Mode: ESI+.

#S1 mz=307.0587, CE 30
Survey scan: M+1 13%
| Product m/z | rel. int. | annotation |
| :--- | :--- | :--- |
| 70.0658 | 10 |  |
| 72.0815 | 13 |  |
| 84.0813 | 25 |  |
| 89.1078 | 17 |  |
| 100.0219 | 80 | C4H6NS+ |
| 105.0007 | 25 |  |
| 121.0649 | 31 |  |
| 129.1023 | 11 |  |
| 134.0447 | 11 |  |
| 146.0269 | 1000 | C5H8NO2S+ (loss of C5H7NO5) |
| 147.0304 | 55 |  |
| 148.0227 | 11 |  |
| 261.0537 | 11 |  |
| 307.0587 | 26 | precursor |
ID: Ion C10H15N2O7S+, likely [M+H]+ of C10H14N2O7S; structure open. Likely class: Carboxylic acids and derivatives. tR 12.1 min.
Candidates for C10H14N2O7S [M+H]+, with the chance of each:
- O=C(O)CC(NC(=O)C1CSCC(C(=O)O)N1)C(=O)O (in silico), p=9%
- CC1(C(=O)NC(CC(=O)O)C(=O)O)NC(C(=O)O)CS1 (in silico), p=8%
- none of these, p=83%

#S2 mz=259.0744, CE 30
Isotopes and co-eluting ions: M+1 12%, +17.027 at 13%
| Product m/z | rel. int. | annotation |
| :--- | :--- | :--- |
| 70.0660 | 229 | C4H8N+ (loss of C6H7NO4S) |
| 72.0814 | 143 | C4H10N+ (loss of C6H5NO4S) |
| 73.0291 | 70 | C3H5O2+ (loss of C7H10N2O2S) |
| 84.0449 | 178 | C4H6NO+ (loss of C6H9NO3S) |
| 84.0813 | 686 | C5H10N+ (loss of C5H5NO4S) |
| 85.0766 | 60 | C4H9N2+ (loss of C6H6O4S) |
| 102.0827 | 131 |  |
| 114.0011 | 69 | C4H4NOS+ (loss of C6H11NO3) |
| 116.0706 | 53 | C5H10NO2+ (loss of C5H5NO2S) |
| 125.0710 | 147 | C6H9N2O+ (loss of C4H6O3S) |
| 129.1023 | 404 | C6H13N2O+ (loss of C4H2O3S) |
| 129.9957 | 195 | C4H4NO2S+ (loss of C6H11NO2) |
| 130.0497 | 137 | C5H8NO3+ (loss of C5H7NOS) |
| 132.0114 | 240 | C4H6NO2S+ (loss of C6H9NO2) |
| 137.0712 | 63 | C7H9N2O+ (loss of C3H6O3S) |
| 139.0755 | 54 | C8H11O2+ (loss of C2H4N2O2S) |
| 149.0707 | 119 | C8H9N2O+ (loss of C2H6O3S) |
| 167.0635 | 433 | C8H11N2S+ (loss of C2H4O4) |
| 167.1177 | 63 | C9H15N2O+ (loss of CO3S) |
| 173.1557 | 122 |  |
| 195.0586 | 814 | C9H11N2OS+ (loss of CH2O2 + H2O) |
| 196.0614 | 142 |  |
| 212.0948 | 143 |  |
| 213.0688 | 323 | C9H13N2O2S+ (loss of CH2O2) |
| 213.1232 | 130 |  |
| 214.9938 | 64 |  |
| 223.1437 | 303 |  |
| 241.0639 | 1000 | C10H13N2O3S+ (loss of H2O) |
| 242.0673 | 171 |  |
| 242.1170 | 64 |  |
| 243.1148 | 59 |  |
| 257.0575 | 59 |  |
| 257.1490 | 378 |  |
| 257.1964 | 63 |  |
| 257.2246 | 68 |  |
| 259.0736 | 125 | precursor |
ID: Ion formula probably C10H15N2O4S+. tR 12.1 min.

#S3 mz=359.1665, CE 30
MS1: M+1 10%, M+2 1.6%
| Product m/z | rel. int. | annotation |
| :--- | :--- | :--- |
| 60.0564 | 30 |  |
| 70.0658 | 37 | C4H8N+ |
| 72.0814 | 16 | C4H10N+ |
| 84.0812 | 18 | C5H10N+ |
| 106.0501 | 55 | C3H8NO3+ |
| 115.0868 | 16 | C5H11N2O+ |
| 125.0708 | 20 | C6H9N2O+ |
| 129.1021 | 23 | C6H13N2O+ |
| 130.0499 | 87 | C5H8NO3+ |
| 144.0807 | 8 |  |
| 152.0817 | 34 | C7H10N3O+ |
| 153.0656 | 152 | C7H9N2O2+ |
| 154.0690 | 9 |  |
| 186.0216 | 16 |  |
| 194.0924 | 30 | C9H12N3O2+ (loss of C4H11N3O4) |
| 195.0763 | 332 | C9H11N2O3+ (loss of C4H12N4O3) |
| 195.0872 | 80 |  |
| 196.0794 | 27 |  |
| 212.1028 | 19 | C9H14N3O3+ (loss of C4H9N3O3) |
| 213.0870 | 9 |  |
| 237.0978 | 132 | C10H13N4O3+ (loss of C3H10N2O3) |
| 238.1012 | 8 |  |
| 254.1244 | 56 | C10H16N5O3+ (loss of C3H7NO3) |
| 255.1084 | 26 | C10H15N4O4+ (loss of C3H8N2O2) |
| 272.1349 | 182 | C10H18N5O4+ (loss of C3H5NO2) |
| 273.1382 | 29 |  |
| 282.1078 | 63 |  |
| 296.1347 | 24 | C12H18N5O4+ (loss of CH5NO2) |
| 299.1344 | 55 | C12H19N4O5+ (loss of CH4N2O) |
| 300.1185 | 197 | C12H18N3O6+ (loss of CH5N3) |
| 301.1212 | 21 |  |
| 324.1301 | 59 | C13H18N5O5+ (loss of H2O + NH3) |
| 341.1560 | 80 | C13H21N6O5+ (loss of H2O) |
| 342.1400 | 185 | C13H20N5O6+ (loss of NH3) |
| 343.1436 | 38 |  |
| 359.1666 | 1000 | precursor |
ID: Ion C13H23N6O6+, likely [M+H]+ of C13H22N6O6; structure open. tR 12.1 min.
Candidates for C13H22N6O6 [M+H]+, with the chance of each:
- NC(N)=NCCCC1NC(=O)C(CC(=O)NC(CO)C(=O)O)NC1=O (in silico), p=12%
- none of these, p=88%

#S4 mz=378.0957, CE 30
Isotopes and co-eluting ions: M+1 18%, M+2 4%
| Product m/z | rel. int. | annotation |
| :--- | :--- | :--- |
| 72.0814 | 52 | C4H10N+ |
| 84.0449 | 215 | C4H6NO+ |
| 84.0812 | 35 |  |
| 88.0398 | 39 |  |
| 89.1077 | 53 | C4H13N2+ |
| 93.1212 | 46 |  |
| 101.0712 | 20 |  |
| 102.0553 | 41 | C4H8NO2+ |
| 105.0006 | 38 |  |
| 105.0702 | 42 | C8H9+ |
| 121.0650 | 38 |  |
| 122.9392 | 45 |  |
| 130.0498 | 502 | C5H8NO3+ |
| 133.0606 | 36 |  |
| 140.0163 | 154 | C6H6NOS+ |
| 147.0764 | 151 | C5H11N2O3+ |
| 158.0268 | 35 |  |
| 168.0112 | 300 | C7H6NO2S+ |
| 168.9446 | 34 |  |
| 185.0377 | 149 | C7H9N2O2S+ (loss of C6H11NO6) |
| 186.0217 | 1000 | C7H8NO3S+ (loss of C6H12N2O5) |
| 187.0252 | 74 |  |
| 204.0323 | 497 | C7H10NO4S+ (loss of C6H10N2O4) |
| 205.0358 | 30 |  |
| 213.0329 | 66 | C8H9N2O3S+ (loss of C5H11NO5) |
| 214.0166 | 34 |  |
| 231.0431 | 347 | C8H11N2O4S+ (loss of C5H9NO4) |
| 232.0462 | 38 |  |
| 240.9653 | 43 |  |
| 256.9597 | 33 |  |
| 269.0587 | 49 | C11H13N2O4S+ (loss of C2H7NO4) |
| 296.0695 | 44 | C12H14N3O4S+ (loss of CH6O4) |
| 297.0536 | 222 | C12H13N2O5S+ (loss of CH7NO3) |
| 314.0793 | 43 |  |
| 315.0642 | 125 | C12H15N2O6S+ (loss of CH5NO2) |
| 376.2149 | 68 |  |
ID: Ion C13H20N3O8S+, likely [M+H]+ of C13H19N3O8S; structure open. tR 12.1 min.

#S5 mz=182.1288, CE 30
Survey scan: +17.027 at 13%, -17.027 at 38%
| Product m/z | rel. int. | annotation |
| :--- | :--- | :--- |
| 70.0658 | 65 | C4H8N+ (loss of C5H8N2O) |
| 72.0814 | 52 | C4H10N+ (loss of C5H6N2O) |
| 84.0448 | 71 | C4H6NO+ (loss of C5H10N2) |
| 84.0813 | 25 |  |
| 93.0703 | 22 |  |
| 95.0495 | 41 | C6H7O+ (loss of C3H9N3) |
| 95.0859 | 51 | C7H11+ (loss of C2H5N3O) |
| 97.0763 | 74 | C5H9N2+ (loss of C4H7NO) |
| 105.0337 | 70 |  |
| 110.9393 | 45 |  |
| 123.0440 | 70 |  |
| 123.0554 | 23 |  |
| 123.0805 | 293 | C8H11O+ (loss of CH5N3) |
| 123.1172 | 23 |  |
| 125.0963 | 40 |  |
| 136.0756 | 298 | C8H10NO+ (loss of CH6N2) |
| 137.0708 | 23 |  |
| 137.0788 | 42 |  |
| 137.0956 | 77 |  |
| 138.0548 | 48 |  |
| 138.0912 | 50 | C8H12NO+ (loss of CH4N2) |
| 139.0864 | 46 | C7H11N2O+ (loss of C2H5N) |
| 139.1229 | 257 | C8H15N2+ (loss of HNCO) |
| 147.0439 | 53 |  |
| 147.0803 | 24 |  |
| 147.0916 | 46 | C9H11N2+ (loss of H2O + NH3) |
| 153.0656 | 54 |  |
| 153.1023 | 45 | C8H13N2O+ (loss of CH3N) |
| 154.0497 | 47 |  |
| 165.0545 | 184 |  |
| 165.0656 | 28 |  |
| 165.1021 | 1000 | C9H13N2O+ (loss of NH3) |
| 166.0497 | 58 |  |
| 166.1050 | 88 |  |
| 180.1017 | 75 |  |
| 182.1286 | 470 | precursor |
ID: Ion formula C9H16N3O+; adduct and structure open. tR 12.2 min.

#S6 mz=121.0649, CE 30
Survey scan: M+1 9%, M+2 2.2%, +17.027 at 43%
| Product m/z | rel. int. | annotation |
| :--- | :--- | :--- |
| 53.0395 | 32 | C4H5+ (loss of C4H4O) |
| 55.0187 | 6 |  |
| 58.9958 | 17 |  |
| 72.0815 | 7 |  |
| 73.0849 | 15 |  |
| 74.0607 | 7 |  |
| 74.0881 | 9 |  |
| 76.0222 | 5 |  |
| 76.0948 | 21 |  |
| 88.9519 | 23 |  |
| 91.0547 | 125 | C7H7+ (loss of CH2O) |
| 92.0582 | 12 |  |
| 93.0703 | 274 | C7H9+ (loss of CO) |
| 94.0737 | 22 |  |
| 95.0496 | 33 | C6H7O+ (loss of C2H2) |
| 103.0546 | 185 | C8H7+ (loss of H2O) |
| 104.0578 | 15 |  |
| 105.0372 | 12 |  |
| 105.0450 | 24 |  |
| 105.0700 | 10 |  |
| 121.0649 | 1000 | precursor |
ID: Ion formula C8H9O+; adduct and structure open. tR 12.1 min.

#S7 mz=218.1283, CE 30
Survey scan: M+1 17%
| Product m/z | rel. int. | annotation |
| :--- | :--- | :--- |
| 53.0393 | 21 |  |
| 57.0705 | 19 |  |
| 70.0659 | 49 | C4H8N+ (loss of C8H8N2O) |
| 72.0815 | 585 | C4H10N+ (loss of C8H6N2O) |
| 73.0849 | 28 |  |
| 76.0761 | 15 |  |
| 84.0812 | 20 |  |
| 95.0495 | 47 | C6H7O+ (loss of C6H9N3) |
| 105.0450 | 29 |  |
| 114.0011 | 51 |  |
| 141.0003 | 35 |  |
| 142.9962 | 113 |  |
| 143.9995 | 20 |  |
| 147.0551 | 57 | C8H7N2O+ (loss of C4H9N) |
| 160.0227 | 52 |  |
| 173.0707 | 39 |  |
| 201.1021 | 1000 | C12H13N2O+ (loss of NH3) |
| 202.1055 | 138 |  |
| 218.1286 | 73 | precursor |
ID: Ion C12H16N3O+, likely [M+H]+ of C12H15N3O; structure open. tR 12.4 min.
Candidates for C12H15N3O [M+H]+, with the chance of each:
- 3-(4-aminobutyl)quinazolin-4-one, NCCCCn1cnc2ccccc2c1=O, p=12%
- N-(4-aminobutyl)-4-cyanobenzamide, N#Cc1ccc(C(=O)NCCCCN)cc1 (in silico), p=4%
- none of these, p=84%

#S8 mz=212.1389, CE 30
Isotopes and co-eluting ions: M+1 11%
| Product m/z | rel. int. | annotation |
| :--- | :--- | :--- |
| 70.0658 | 24 |  |
| 90.0918 | 16 |  |
| 125.0709 | 15 |  |
| 141.0003 | 29 |  |
| 158.0269 | 18 |  |
| 167.1177 | 74 | C9H15N2O+ (loss of CH3NO) |
| 195.1126 | 1000 | C10H15N2O2+ (loss of NH3) |
| 196.1160 | 118 |  |
| 212.1390 | 273 | precursor |
ID: Ion formula C10H18N3O2+; adduct and structure open. tR 12.1 min.

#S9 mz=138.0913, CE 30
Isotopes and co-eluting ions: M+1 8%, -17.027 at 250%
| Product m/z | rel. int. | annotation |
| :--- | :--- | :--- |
| 91.0546 | 14 |  |
| 93.0703 | 33 |  |
| 103.0545 | 12 |  |
| 111.0807 | 11 |  |
| 121.0649 | 1000 | C8H9O+ (loss of NH3) |
| 122.0681 | 92 |  |
| 136.0213 | 18 |  |
| 138.0912 | 625 | precursor |
ID: Ion formula C8H12NO+; adduct and structure open. tR 12.3 min.

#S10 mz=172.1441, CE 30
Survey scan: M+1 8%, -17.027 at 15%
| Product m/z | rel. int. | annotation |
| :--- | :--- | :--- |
| 57.0708 | 17 |  |
| 70.0659 | 21 |  |
| 72.0451 | 27 |  |
| 72.0815 | 83 | C4H10N+ (loss of C4H8N2O) |
| 83.0862 | 20 |  |
| 84.0449 | 17 |  |
| 84.0814 | 17 |  |
| 85.0654 | 17 |  |
| 86.0969 | 44 | C5H12N+ (loss of C3H6N2O) |
| 89.0714 | 59 | C3H9N2O+ (loss of C5H9N) |
| 100.0760 | 15 |  |
| 100.1124 | 88 | C6H14N+ (loss of C2H4N2O) |
| 110.0685 | 18 |  |
| 111.0443 | 16 |  |
| 111.0807 | 42 | C7H11O+ (loss of CH7N3) |
| 113.0599 | 15 |  |
| 113.0711 | 83 | C5H9N2O+ (loss of C3H9N) |
| 114.0915 | 46 | C6H12NO+ (loss of C2H6N2) |
| 125.0963 | 40 |  |
| 125.1074 | 158 | C7H13N2+ (loss of CH5NO) |
| 126.0914 | 68 | C7H12NO+ (loss of CH6N2) |
| 126.1107 | 18 |  |
| 126.1276 | 30 |  |
| 127.0754 | 18 |  |
| 128.1435 | 27 |  |
| 130.1590 | 25 |  |
| 142.0863 | 25 |  |
| 153.1019 | 30 |  |
| 154.0861 | 54 |  |
| 155.1177 | 1000 | C8H15N2O+ (loss of NH3) |
| 156.1210 | 93 |  |
| 170.0963 | 17 |  |
| 170.1175 | 26 |  |
| 170.1284 | 16 |  |
| 170.1650 | 24 |  |
| 172.1442 | 632 | precursor |
ID: Ion formula C8H18N3O+; adduct and structure open. tR 12.4 min.

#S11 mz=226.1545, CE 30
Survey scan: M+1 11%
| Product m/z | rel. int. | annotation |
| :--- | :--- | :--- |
| 70.0658 | 23 |  |
| 84.0813 | 23 |  |
| 125.0710 | 82 | C6H9N2O+ (loss of C5H11NO) |
| 129.1022 | 17 |  |
| 153.0657 | 22 |  |
| 181.1333 | 31 |  |
| 209.1281 | 1000 | C11H17N2O2+ (loss of NH3) |
| 210.1317 | 134 |  |
| 226.1546 | 638 | precursor |
ID: Ion C11H20N3O2+, likely [M+H]+ of C11H19N3O2; structure open. tR 12.0 min.
Candidates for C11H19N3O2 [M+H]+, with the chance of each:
- NCCCCC1NC(=O)C2CCCN2C1=O, p=40%
- none of these, p=60%

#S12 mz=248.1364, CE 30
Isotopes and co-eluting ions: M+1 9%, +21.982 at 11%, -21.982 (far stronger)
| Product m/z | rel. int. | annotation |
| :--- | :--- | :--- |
| 55.8925 | 38 |  |
| 58.0660 | 49 | C3H8N+ (loss of C8H11N2NaO2) |
| 60.0565 | 61 |  |
| 70.0296 | 43 | C3H4NO+ (loss of C8H15N2NaO) |
| 70.0658 | 193 | C4H8N+ (loss of C7H11N2NaO2) |
| 72.0815 | 406 | C4H10N+ (loss of C7H9N2NaO2) |
| 84.0449 | 46 | C4H6NO+ (loss of C7H13N2NaO) |
| 84.0813 | 347 | C5H10N+ (loss of C6H9N2NaO2) |
| 89.1077 | 98 | C4H13N2+ (loss of C7H6NNaO2) |
| 97.0652 | 49 | C6H9O+ (loss of C5H10N3NaO) |
| 100.0217 | 61 |  |
| 100.0761 | 45 | C5H10NO+ (loss of C6H9N2NaO) |
| 110.0716 | 47 | C5H8N3+ (loss of C6H11NaO2) |
| 114.0917 | 44 | C6H12NO+ (loss of C5H7N2NaO) |
| 117.1299 | 53 |  |
| 120.0808 | 68 | C8H10N+ (loss of C3H9N2NaO2) |
| 124.0870 | 58 | C6H10N3+ (loss of C5H9NaO2) |
| 126.1024 | 58 | C6H12N3+ (loss of C5H7NaO2) |
| 127.0537 | 44 | C10H7+ (loss of CH12N3NaO2) |
| 129.1380 | 51 | C7H17N2+ (loss of C4H2NNaO2) |
| 130.0862 | 169 | C6H12NO2+ (loss of C5H7N2Na) |
| 134.8725 | 41 |  |
| 142.0862 | 52 | C7H12NO2+ (loss of C4H7N2Na) |
| 146.0268 | 392 |  |
| 147.1125 | 55 | C6H15N2O2+ (loss of C5H4NNa) |
| 167.1221 | 41 |  |
| 202.9114 | 49 |  |
| 213.2453 | 46 |  |
| 222.8306 | 41 |  |
| 229.1296 | 57 |  |
| 229.1541 | 46 |  |
| 231.1100 | 41 | C11H16N2NaO2+ (loss of NH3) |
| 231.1349 | 58 | C11H18N3NaO+• |
| 238.0497 | 40 |  |
| 246.1810 | 235 |  |
| 248.1365 | 1000 | precursor |
ID: Ion C11H19N3NaO2+, likely [M+Na]+ of C11H19N3O2; structure open. Likely class: Carboxylic acids and derivatives. Another ion of the same compound would help confirm this. tR 12.0 min.

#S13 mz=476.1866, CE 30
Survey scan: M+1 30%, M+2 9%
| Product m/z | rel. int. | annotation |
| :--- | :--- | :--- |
| 60.0452 | 15 |  |
| 70.0659 | 16 |  |
| 72.0815 | 77 |  |
| 76.0763 | 15 |  |
| 84.0450 | 51 |  |
| 86.0970 | 182 |  |
| 89.0600 | 14 |  |
| 89.1077 | 150 |  |
| 93.1212 | 51 |  |
| 96.0448 | 17 |  |
| 98.0604 | 66 | C5H8NO+ |
| 102.0553 | 136 | C4H8NO2+ |
| 116.0707 | 135 | C5H10NO2+ |
| 126.0551 | 181 | C6H8NO2+ |
| 129.1022 | 24 | C6H13N2O+ |
| 130.0499 | 85 | C5H8NO3+ |
| 132.0113 | 16 |  |
| 132.1019 | 196 |  |
| 133.0277 | 564 |  |
| 138.0548 | 1000 | C7H8NO2+ |
| 139.0581 | 58 |  |
| 144.0654 | 258 | C6H10NO3+ |
| 146.0265 | 20 |  |
| 148.0603 | 738 | C5H10NO4+ |
| 149.0639 | 53 |  |
| 163.9833 | 14 |  |
| 168.0652 | 309 | C8H10NO3+ |
| 185.0471 | 61 |  |
| 186.0759 | 203 | C8H12NO4+ |
| 203.0574 | 22 |  |
| 208.9150 | 14 |  |
| 212.1390 | 21 |  |
| 230.9941 | 29 |  |
| 240.9656 | 22 |  |
| 248.0208 | 23 |  |
| 301.1386 | 150 | C13H21N2O6+ (loss of C6H9NO5) |
ID: Level 3: C19H29N3O11 | [M+H]+ | (anNAM)-Ae or isomer | O=C(O)C(CCC(=O)O)NC(=O)C(C)NC(=O)C(C)OC1C(O)C2COC(O2)C1NC(C)=O. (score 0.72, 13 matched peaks). tR 12.2 min.

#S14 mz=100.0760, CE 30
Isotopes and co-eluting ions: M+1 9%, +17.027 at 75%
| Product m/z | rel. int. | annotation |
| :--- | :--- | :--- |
| 55.0554 | 16 |  |
| 56.0506 | 52 |  |
| 58.0660 | 38 | C3H8N+ (loss of C2H2O) |
| 59.0500 | 5 | C3H7O+ (loss of C2H3N) |
| 72.0451 | 72 | C3H6NO+ (loss of C2H4) |
| 72.0815 | 7 | C4H10N+ (loss of CO) |
| 82.0657 | 19 | C5H8N+ (loss of H2O) |
| 83.0862 | 6 |  |
| 100.0761 | 1000 | precursor |
ID: Ion formula C5H10NO+; adduct and structure open. tR 12.6 min.

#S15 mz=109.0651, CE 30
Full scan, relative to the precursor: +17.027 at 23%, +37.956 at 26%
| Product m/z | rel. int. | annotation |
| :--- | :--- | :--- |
| 53.0394 | 84 | C4H5+ (loss of C3H4O) |
| 53.8987 | 18 |  |
| 55.0550 | 33 |  |
| 67.0186 | 24 |  |
| 67.0550 | 294 | C5H7+ (loss of C2H2O) |
| 68.0502 | 23 |  |
| 69.0342 | 41 | C4H5O+ (loss of C3H4) |
| 79.0549 | 473 | C6H7+ (loss of CH2O) |
| 80.0501 | 45 |  |
| 81.0453 | 119 |  |
| 81.0705 | 1000 | C6H9+ (loss of CO) |
| 82.0144 | 18 |  |
| 82.0657 | 234 |  |
| 82.0739 | 90 |  |
| 91.0547 | 46 | C7H7+ (loss of H2O) |
| 92.9978 | 22 |  |
| 93.0705 | 24 |  |
| 95.9897 | 21 |  |
| 107.0494 | 804 |  |
| 107.0859 | 93 |  |
| 109.0651 | 770 | precursor |
ID: Ion formula C7H9O+; adduct and structure open. tR 12.5 min.

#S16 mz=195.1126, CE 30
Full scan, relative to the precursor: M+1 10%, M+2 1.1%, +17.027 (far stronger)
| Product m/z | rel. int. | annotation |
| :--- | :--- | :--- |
| 70.0658 | 22 | C4H8N+ (loss of C6H7NO2) |
| 72.0814 | 39 | C4H10N+ (loss of C6H5NO2) |
| 98.0603 | 22 | C5H8NO+ (loss of C5H7NO) |
| 123.0111 | 15 |  |
| 125.0709 | 36 | C6H9N2O+ (loss of C4H6O) |
| 167.1176 | 146 | C9H15N2O+ (loss of CO) |
| 168.1209 | 11 |  |
| 195.1125 | 1000 | precursor |
ID: Ion formula C10H15N2O2+; adduct and structure open. tR 12.1 min.

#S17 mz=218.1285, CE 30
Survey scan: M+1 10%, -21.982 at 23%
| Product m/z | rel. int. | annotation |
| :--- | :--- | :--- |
| 53.0394 | 24 |  |
| 57.0707 | 75 | C4H9+ (loss of C8H7N3O) |
| 58.0741 | 14 |  |
| 70.0658 | 95 | C4H8N+ (loss of C8H8N2O) |
| 72.0815 | 697 | C4H10N+ (loss of C8H6N2O) |
| 73.0848 | 26 |  |
| 84.0813 | 152 | C5H10N+ (loss of C7H6N2O) |
| 86.0969 | 20 |  |
| 95.0496 | 96 | C6H7O+ (loss of C6H9N3) |
| 100.0220 | 29 |  |
| 100.0760 | 25 |  |
| 105.0448 | 31 |  |
| 129.1022 | 28 |  |
| 130.0863 | 58 |  |
| 141.0001 | 84 |  |
| 142.9962 | 251 |  |
| 143.9995 | 51 |  |
| 144.1017 | 21 |  |
| 147.0552 | 85 | C8H7N2O+ (loss of C4H9N) |
| 147.1126 | 55 |  |
| 155.0700 | 25 |  |
| 155.0813 | 29 |  |
| 156.1020 | 29 |  |
| 158.0809 | 16 |  |
| 160.0227 | 127 |  |
| 160.0868 | 27 |  |
| 161.0258 | 15 |  |
| 168.9349 | 13 |  |
| 173.0707 | 23 |  |
| 173.0808 | 15 |  |
| 199.0711 | 13 |  |
| 201.1020 | 1000 | C12H13N2O+ (loss of NH3) |
| 201.1225 | 27 |  |
| 202.1057 | 133 |  |
| 203.1429 | 46 |  |
| 218.1279 | 78 | precursor |
ID: Ion C12H16N3O+, likely [M+H]+ of C12H15N3O; structure open. tR 12.0 min.
Candidates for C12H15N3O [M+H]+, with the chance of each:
- 3-(4-aminobutyl)quinazolin-4-one, NCCCCn1cnc2ccccc2c1=O, p=12%
- N-(4-aminobutyl)-4-cyanobenzamide, N#Cc1ccc(C(=O)NCCCCN)cc1 (in silico), p=4%
- none of these, p=84%

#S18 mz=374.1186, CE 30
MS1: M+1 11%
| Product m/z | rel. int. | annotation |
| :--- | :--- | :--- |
| 70.0658 | 14 |  |
| 72.0815 | 326 | C4H10N+ |
| 76.0763 | 54 | C3H10NO+ |
| 83.0610 | 17 |  |
| 84.0448 | 61 | C4H6NO+ |
| 84.0813 | 82 | C5H10N+ |
| 88.0397 | 70 | C3H6NO2+ |
| 89.1078 | 1000 | C4H13N2+ |
| 90.1111 | 50 |  |
| 102.0553 | 17 |  |
| 118.9619 | 16 |  |
| 129.1023 | 85 | C6H13N2O+ |
| 130.0496 | 42 | C5H8NO3+ |
| 146.0271 | 17 |  |
| 153.0658 | 40 |  |
| 181.0604 | 73 | C8H9N2O3+ (loss of C6H11NO6) |
| 192.0323 | 20 |  |
| 199.0711 | 305 | C8H11N2O4+ (loss of C6H9NO5) |
| 200.0751 | 15 |  |
| 209.0556 | 16 |  |
| 227.0662 | 19 |  |
| 241.0814 | 46 | C10H13N2O5+ (loss of C4H7NO4) |
| 242.0850 | 16 |  |
| 243.0425 | 16 |  |
| 245.0761 | 18 |  |
| 258.1083 | 25 |  |
| 259.0920 | 116 | C10H15N2O6+ (loss of C4H5NO3) |
| 284.1237 | 16 |  |
| 285.1797 | 73 |  |
| 292.0922 | 25 |  |
| 310.1031 | 63 | C13H16N3O6+ (loss of CH2O2 + H2O) |
| 328.1128 | 74 | C13H18N3O7+ (loss of CH2O2) |
| 338.0966 | 81 |  |
| 356.1082 | 164 | C14H18N3O8+ (loss of H2O) |
| 357.1118 | 21 |  |
| 374.1187 | 544 | precursor |
ID: Ion formula probably C14H20N3O9+. tR 12.3 min.

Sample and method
Species: Mus musculus gut microbiota
Acquired on: Thermo Q Exactive Orbitrap
Study design: Fecal microbiota from mice were cultured anaerobically with 13C-labelled inulin or 13C-cellulose to trace fiber-derived metabolites. The design pairs each mouse sample across the two fibers, and the culture medium was analysed by stable isotope-resolved metabolomics.
Sample metadata: time: 24 h; dose: 4 g/L; method: HILIC positive mode; material: culture medium of fecal microbiota; treatment: 13C-cellulose
Project: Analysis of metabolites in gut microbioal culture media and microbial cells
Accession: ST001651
